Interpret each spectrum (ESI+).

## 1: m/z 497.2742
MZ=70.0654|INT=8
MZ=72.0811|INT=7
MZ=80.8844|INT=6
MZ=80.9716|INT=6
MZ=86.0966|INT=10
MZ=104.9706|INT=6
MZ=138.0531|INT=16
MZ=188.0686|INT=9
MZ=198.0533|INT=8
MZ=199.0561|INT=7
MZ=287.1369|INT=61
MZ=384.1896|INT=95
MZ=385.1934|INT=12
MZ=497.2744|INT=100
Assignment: Likely formula C25H38N4O5 ([M+Na]+, ion C25H38N4NaO5+). Class: Polypeptides. Observed at 3.0 min.
Ranked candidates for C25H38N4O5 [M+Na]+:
- 0.07 CCC(C)C(NC(=O)C1CCCN1C(=O)C(Cc1ccccc1)NC(=O)C(N)C(C)C)C(=O)O (in silico)
- 0.06 CC(C)CC(NC(=O)C1CCCN1C(=O)C(Cc1ccccc1)NC(=O)C(N)C(C)C)C(=O)O (in silico)
- 0.87 not listed

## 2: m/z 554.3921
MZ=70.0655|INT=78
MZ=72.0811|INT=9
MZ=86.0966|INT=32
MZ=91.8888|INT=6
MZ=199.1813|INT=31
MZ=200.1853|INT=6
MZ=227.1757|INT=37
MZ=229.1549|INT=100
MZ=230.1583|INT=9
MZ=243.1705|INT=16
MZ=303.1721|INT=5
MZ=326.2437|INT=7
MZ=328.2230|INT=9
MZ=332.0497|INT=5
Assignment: Likely formula C28H51N5O6 ([M+H]+, ion C28H52N5O6+). Class: Polypeptides. Observed at 3.1 min.

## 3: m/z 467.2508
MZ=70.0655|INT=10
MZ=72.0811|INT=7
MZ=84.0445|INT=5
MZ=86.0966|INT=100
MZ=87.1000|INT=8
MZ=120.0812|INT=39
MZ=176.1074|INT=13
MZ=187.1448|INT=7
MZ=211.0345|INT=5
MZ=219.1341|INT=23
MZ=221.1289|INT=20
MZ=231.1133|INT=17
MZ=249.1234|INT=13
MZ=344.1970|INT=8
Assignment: Likely formula C22H34N4O7 ([M+H]+, ion C22H35N4O7+). Class: Polypeptides. Observed at 2.5 min.
Ranked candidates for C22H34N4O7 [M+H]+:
- 0.15 CCC(C)C(NC(=O)C(NC(=O)C(N)Cc1ccccc1)C(C)O)C(=O)NC(CO)C(=O)O (in silico)
- 0.85 not listed

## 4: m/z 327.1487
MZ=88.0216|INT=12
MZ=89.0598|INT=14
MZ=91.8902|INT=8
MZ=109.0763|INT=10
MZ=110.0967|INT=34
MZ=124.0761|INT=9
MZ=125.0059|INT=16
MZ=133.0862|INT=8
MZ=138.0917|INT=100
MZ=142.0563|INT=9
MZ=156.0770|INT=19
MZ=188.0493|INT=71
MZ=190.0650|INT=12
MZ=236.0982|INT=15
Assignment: Likely formula C14H22N4O3S ([M+H]+, ion C14H23N4O3S+). Class: Organonitrogen compounds. Observed at 3.1 min.

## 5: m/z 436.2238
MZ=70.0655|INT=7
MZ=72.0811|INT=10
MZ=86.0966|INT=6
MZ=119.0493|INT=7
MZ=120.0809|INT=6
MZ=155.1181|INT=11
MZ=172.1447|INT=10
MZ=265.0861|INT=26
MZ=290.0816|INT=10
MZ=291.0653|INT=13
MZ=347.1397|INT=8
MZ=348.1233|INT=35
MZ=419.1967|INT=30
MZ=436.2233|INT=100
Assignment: Likely formula C25H29N3O4 ([M+H]+, ion C25H30N3O4+). Observed at 2.6 min.
Ranked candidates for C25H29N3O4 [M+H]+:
- 0.19 Cadabicine, O=C1C=Cc2ccc(O)c(c2)Oc2ccc(cc2)C=CC(=O)NCCCNCCCCN1
- 0.06 O=C1C=Cc2ccc(cc2)Oc2cc(ccc2O)C=CC(=O)NCCCNCCCCN1 (in silico)
- 0.75 not listed

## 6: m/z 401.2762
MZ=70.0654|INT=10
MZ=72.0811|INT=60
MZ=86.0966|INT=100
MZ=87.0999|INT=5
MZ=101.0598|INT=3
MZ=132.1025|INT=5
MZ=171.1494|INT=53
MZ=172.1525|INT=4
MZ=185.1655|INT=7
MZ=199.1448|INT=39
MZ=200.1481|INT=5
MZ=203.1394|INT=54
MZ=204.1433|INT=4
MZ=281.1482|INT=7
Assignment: Likely formula C19H36N4O5 ([M+H]+, ion C19H37N4O5+). Observed at 2.2 min.
Ranked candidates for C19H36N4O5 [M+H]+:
- 0.13 CCC(C)C(NC(=O)C(NC(=O)C(N)C(C)C)C(C)C)C(=O)NC(C)C(=O)O
- 0.06 CCC(C)C(NC(=O)C(C)NC(=O)C(NC(=O)C(N)C(C)C)C(C)C)C(=O)O (in silico)
- 0.05 CC(C)CC(NC(=O)C(C)NC(=O)C(NC(=O)C(N)C(C)C)C(C)C)C(=O)O (in silico)
- 0.76 not listed

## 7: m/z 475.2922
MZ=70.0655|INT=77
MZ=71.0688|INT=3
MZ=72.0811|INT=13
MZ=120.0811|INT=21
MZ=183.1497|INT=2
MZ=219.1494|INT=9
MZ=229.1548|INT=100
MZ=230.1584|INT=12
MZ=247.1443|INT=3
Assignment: The ion is C25H39N4O5+. Class: Polypeptides. Observed at 3.0 min.

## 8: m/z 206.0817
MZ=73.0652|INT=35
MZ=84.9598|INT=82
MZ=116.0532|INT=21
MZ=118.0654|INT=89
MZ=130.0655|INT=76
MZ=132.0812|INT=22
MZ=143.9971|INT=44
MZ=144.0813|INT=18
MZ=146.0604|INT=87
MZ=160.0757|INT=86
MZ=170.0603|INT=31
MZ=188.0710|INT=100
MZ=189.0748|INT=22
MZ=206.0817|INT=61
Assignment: [M+H]+ of C11H11NO3. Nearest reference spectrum Indolelactic acid, O=C(O)C(O)Cc1c[nH]c2ccccc12; the fit is partial, so an isomer is as likely. Belongs to Indoles and derivatives. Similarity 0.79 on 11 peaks. Observed at 2.8 min.

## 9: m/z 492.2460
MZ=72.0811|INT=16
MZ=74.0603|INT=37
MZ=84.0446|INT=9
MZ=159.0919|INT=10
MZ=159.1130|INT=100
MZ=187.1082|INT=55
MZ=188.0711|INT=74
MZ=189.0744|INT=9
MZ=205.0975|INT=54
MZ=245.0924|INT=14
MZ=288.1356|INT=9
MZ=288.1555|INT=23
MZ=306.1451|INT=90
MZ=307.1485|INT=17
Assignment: Likely formula C23H33N5O7 ([M+H]+, ion C23H34N5O7+). Observed at 2.6 min.
Ranked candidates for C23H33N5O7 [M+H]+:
- 0.21 CC(C)C(NC(=O)C(N)CO)C(=O)NC(C(=O)NC(Cc1c[nH]c2ccccc12)C(=O)O)C(C)O (in silico)
- 0.79 not listed

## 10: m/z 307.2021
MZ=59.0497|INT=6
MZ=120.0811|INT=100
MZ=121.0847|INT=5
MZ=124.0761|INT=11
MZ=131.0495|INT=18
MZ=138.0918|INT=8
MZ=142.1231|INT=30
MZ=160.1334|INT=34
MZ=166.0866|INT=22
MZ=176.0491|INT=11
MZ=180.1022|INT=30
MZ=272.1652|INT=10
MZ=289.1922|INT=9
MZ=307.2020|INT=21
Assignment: Likely formula C17H26N2O3 ([M+H]+, ion C17H27N2O3+). Class: Carboxylic acids and derivatives. Observed at 3.1 min.

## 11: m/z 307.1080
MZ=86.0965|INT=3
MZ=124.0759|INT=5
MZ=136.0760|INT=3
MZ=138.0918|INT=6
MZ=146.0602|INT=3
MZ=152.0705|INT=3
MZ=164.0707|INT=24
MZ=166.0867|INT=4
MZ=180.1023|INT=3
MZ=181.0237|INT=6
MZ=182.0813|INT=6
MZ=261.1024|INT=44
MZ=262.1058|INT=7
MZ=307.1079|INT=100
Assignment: Likely formula C18H14N2O3 ([M+H]+, ion C18H15N2O3+). Observed at 2.9 min.

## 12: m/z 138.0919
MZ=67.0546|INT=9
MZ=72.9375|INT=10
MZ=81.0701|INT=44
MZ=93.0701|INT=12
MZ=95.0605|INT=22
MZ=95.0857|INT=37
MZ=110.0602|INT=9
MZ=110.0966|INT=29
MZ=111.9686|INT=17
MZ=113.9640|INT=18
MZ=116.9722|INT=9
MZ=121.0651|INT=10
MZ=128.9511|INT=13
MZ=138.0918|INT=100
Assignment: The ion is C8H12NO+. Observed at 2.7 min.

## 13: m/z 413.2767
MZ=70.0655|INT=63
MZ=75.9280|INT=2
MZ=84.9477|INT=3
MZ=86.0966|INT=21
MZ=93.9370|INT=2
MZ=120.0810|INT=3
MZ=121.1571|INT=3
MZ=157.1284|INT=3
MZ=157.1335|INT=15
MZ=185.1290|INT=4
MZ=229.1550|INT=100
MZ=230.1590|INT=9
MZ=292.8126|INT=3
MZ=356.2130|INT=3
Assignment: Likely formula C20H36N4O5 ([M+H]+, ion C20H37N4O5+). Class: Polypeptides. Observed at 2.8 min.

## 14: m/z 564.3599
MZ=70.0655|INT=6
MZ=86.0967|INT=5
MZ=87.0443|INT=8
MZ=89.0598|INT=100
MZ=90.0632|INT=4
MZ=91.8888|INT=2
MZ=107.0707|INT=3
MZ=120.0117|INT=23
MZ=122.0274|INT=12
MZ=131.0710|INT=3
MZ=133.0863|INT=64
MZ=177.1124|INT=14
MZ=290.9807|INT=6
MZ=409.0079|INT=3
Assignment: The ion is C24H54NO13+. Class: Organooxygen compounds. Observed at 2.7 min.

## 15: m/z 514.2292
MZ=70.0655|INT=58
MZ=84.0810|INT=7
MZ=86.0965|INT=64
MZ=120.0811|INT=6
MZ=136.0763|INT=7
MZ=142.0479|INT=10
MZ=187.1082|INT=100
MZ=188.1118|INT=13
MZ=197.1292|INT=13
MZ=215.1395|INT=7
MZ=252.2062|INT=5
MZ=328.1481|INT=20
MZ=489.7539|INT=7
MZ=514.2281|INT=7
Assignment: Likely formula C23H33N5O7 ([M+Na]+, ion C23H33N5NaO7+). Another ion of the same compound would help confirm this. Observed at 2.6 min.

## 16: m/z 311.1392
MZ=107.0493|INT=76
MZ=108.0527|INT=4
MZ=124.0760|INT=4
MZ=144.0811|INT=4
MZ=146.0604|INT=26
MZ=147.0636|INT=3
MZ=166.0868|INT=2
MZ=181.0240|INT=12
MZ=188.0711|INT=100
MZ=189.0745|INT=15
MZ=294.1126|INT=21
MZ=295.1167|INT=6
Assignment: Level 3: C18H18N2O3 | [M+H]+ | O=C(O)C(Cc1c[nH]c2ccccc12)NCc1ccccc1O or isomer. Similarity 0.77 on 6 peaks. Observed at 2.9 min.

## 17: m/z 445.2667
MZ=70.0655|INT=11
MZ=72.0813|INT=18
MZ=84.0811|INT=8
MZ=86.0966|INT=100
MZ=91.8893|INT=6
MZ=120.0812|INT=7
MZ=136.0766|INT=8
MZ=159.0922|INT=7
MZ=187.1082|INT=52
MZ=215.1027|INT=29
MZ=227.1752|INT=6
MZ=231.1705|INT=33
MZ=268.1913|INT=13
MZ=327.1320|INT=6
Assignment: Likely formula C20H36N4O7 ([M+H]+, ion C20H37N4O7+). Class: Polypeptides. Observed at 2.6 min.
Ranked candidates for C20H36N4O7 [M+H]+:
- 0.16 CC(C)CC(NC(=O)C(NC(=O)C(N)CC(=O)O)C(C)C)C(=O)NC(C(=O)O)C(C)C (in silico)
- 0.03 CCC(C)C(NC(=O)C(NC(=O)C(N)CC(=O)O)C(C)C)C(=O)NC(C(=O)O)C(C)C (in silico)
- 0.81 not listed

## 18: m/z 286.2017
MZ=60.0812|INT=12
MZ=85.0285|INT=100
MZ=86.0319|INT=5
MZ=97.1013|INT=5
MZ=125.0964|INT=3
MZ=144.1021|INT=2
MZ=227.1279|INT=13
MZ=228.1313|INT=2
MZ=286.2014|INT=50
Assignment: The ion is C15H28NO4+. Class: Fatty Acyls. Observed at 3.1 min.

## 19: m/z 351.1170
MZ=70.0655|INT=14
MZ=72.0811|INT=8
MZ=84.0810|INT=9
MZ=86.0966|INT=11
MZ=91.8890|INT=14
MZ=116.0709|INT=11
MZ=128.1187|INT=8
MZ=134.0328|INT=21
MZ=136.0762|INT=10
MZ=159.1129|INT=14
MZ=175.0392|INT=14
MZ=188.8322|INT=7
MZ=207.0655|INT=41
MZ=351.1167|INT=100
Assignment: Likely formula C14H20N2O7 ([M+Na]+, ion C14H20N2NaO7+). Another ion of the same compound would help confirm this. Observed at 2.5 min.

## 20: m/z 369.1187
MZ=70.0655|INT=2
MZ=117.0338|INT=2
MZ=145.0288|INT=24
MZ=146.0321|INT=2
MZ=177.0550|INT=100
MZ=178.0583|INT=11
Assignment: Unassigned. Observed at 2.6 min.

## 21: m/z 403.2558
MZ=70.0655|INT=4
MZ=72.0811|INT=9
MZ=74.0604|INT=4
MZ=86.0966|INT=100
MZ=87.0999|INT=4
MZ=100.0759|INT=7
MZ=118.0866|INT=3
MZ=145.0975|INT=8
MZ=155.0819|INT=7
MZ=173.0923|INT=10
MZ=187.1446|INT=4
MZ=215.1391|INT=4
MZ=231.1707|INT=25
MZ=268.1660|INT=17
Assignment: Likely formula C18H34N4O6 ([M+H]+, ion C18H35N4O6+). Observed at 2.3 min.

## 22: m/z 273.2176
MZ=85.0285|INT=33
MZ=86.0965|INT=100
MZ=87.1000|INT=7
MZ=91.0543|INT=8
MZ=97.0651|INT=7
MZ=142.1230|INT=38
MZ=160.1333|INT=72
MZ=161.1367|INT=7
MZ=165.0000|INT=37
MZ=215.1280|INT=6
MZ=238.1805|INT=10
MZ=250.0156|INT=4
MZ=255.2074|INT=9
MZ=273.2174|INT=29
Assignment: Likely formula C14H28N2O3 ([M+H]+, ion C14H29N2O3+). Class: Carboxylic acids and derivatives. Observed at 2.9 min.
Ranked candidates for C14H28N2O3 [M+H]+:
- 0.06 CC(C)CC(N)C(=O)NC(C)CCCC(C)C(=O)O
- 0.05 CC(C)CC(CNC(=O)C(N)CC(C)C)CC(=O)O
- 0.04 6-[(2-amino-4-methylpentanoyl)amino]-4-ethylhexanoic acid, CCC(CCNC(=O)C(N)CC(C)C)CCC(=O)O
- 0.85 not listed

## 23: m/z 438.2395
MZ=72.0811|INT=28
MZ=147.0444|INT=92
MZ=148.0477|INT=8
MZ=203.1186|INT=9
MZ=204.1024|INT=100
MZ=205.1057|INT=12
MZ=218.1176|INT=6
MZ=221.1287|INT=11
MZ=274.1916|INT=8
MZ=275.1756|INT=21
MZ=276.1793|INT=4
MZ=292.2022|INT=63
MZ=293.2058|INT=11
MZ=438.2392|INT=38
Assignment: [M+H]+, C25H31N3O4, O=C(C=Cc1ccc(O)cc1)NCCCCNCCCNC(=O)C=Cc1ccc(O)cc1, Dicoumaroyl Spermidine [level 2]. Compound class: Benzene and substituted derivatives. Observed at 2.8 min.

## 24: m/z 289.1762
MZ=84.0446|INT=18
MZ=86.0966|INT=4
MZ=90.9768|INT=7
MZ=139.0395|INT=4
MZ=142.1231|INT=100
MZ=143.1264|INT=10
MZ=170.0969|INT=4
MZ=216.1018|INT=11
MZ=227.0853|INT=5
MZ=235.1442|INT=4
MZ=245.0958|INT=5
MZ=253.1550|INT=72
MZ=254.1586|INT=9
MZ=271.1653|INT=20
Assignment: Likely formula C13H24N2O5 ([M+H]+, ion C13H25N2O5+). Class: Carboxylic acids and derivatives. Observed at 2.3 min.

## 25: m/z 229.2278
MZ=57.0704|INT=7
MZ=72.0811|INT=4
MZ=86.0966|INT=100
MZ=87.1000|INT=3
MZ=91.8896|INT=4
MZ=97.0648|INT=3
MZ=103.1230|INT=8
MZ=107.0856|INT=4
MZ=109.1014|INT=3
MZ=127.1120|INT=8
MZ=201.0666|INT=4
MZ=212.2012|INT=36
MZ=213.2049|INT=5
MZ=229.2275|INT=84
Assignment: Level 2: C13H28N2O | [M+H]+ | CCCCCCCC(=O)NCCCCCN. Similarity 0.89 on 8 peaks. Observed at 3.2 min.

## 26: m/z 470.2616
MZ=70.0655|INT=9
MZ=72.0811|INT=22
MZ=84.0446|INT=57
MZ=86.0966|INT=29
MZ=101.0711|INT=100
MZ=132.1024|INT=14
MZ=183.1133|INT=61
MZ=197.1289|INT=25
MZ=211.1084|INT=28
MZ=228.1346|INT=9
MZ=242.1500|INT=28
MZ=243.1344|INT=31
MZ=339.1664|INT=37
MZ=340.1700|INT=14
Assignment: Likely formula C21H35N5O7 ([M+H]+, ion C21H36N5O7+). Class: Polypeptides. Observed at 2.8 min.

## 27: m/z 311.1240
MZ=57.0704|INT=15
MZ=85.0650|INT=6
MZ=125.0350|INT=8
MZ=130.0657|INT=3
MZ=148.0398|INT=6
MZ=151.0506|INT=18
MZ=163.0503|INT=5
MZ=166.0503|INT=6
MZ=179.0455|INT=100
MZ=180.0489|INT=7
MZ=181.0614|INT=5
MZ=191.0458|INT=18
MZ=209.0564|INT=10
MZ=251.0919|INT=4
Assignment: The ion is C14H19N2O6+. Observed at 2.7 min.

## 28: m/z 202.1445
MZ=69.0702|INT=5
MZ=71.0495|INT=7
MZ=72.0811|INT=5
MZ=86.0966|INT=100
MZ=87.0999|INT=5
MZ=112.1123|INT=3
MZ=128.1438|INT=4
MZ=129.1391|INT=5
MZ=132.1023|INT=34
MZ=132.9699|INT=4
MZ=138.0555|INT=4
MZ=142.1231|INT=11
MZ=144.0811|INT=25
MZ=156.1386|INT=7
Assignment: Likely formula C10H19NO3 ([M+H]+, ion C10H20NO3+). Class: Carboxylic acids and derivatives. Observed at 3.1 min.

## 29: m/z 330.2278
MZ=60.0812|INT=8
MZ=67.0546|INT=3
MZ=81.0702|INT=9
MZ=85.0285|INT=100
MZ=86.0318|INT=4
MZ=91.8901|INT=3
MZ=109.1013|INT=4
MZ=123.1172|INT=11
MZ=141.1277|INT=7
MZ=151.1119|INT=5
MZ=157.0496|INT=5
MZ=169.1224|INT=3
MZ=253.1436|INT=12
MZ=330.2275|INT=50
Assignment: [M+H]+ of CAR 10:1;O, C17H31NO5 (rule-based lipid annotation). The places of the oxygens and of any double bond are not determined. Observed at 3.0 min.

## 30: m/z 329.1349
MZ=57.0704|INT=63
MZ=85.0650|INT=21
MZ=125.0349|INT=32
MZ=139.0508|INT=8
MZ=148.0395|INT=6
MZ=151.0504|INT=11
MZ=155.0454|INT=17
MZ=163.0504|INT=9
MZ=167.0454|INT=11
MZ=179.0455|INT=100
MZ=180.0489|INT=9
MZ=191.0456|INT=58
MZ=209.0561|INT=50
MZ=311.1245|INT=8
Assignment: Likely formula C14H20N2O7 ([M+H]+, ion C14H21N2O7+). Observed at 2.6 min.

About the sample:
Organism or sample type: Homo sapiens
Acquired on: Q Exactive
Study design: Untargeted LC-MS metabolomics of stool samples from people with inflammatory bowel disease. The runs include solvent blanks and pooled QC mixes alongside the fecal samples. No intervention or comparison groups are defined.
Preparation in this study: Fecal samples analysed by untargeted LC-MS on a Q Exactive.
Clinical group: inflammatory bowel disease
Material: feces
Data set: IBD Stool Samples Metabolomics
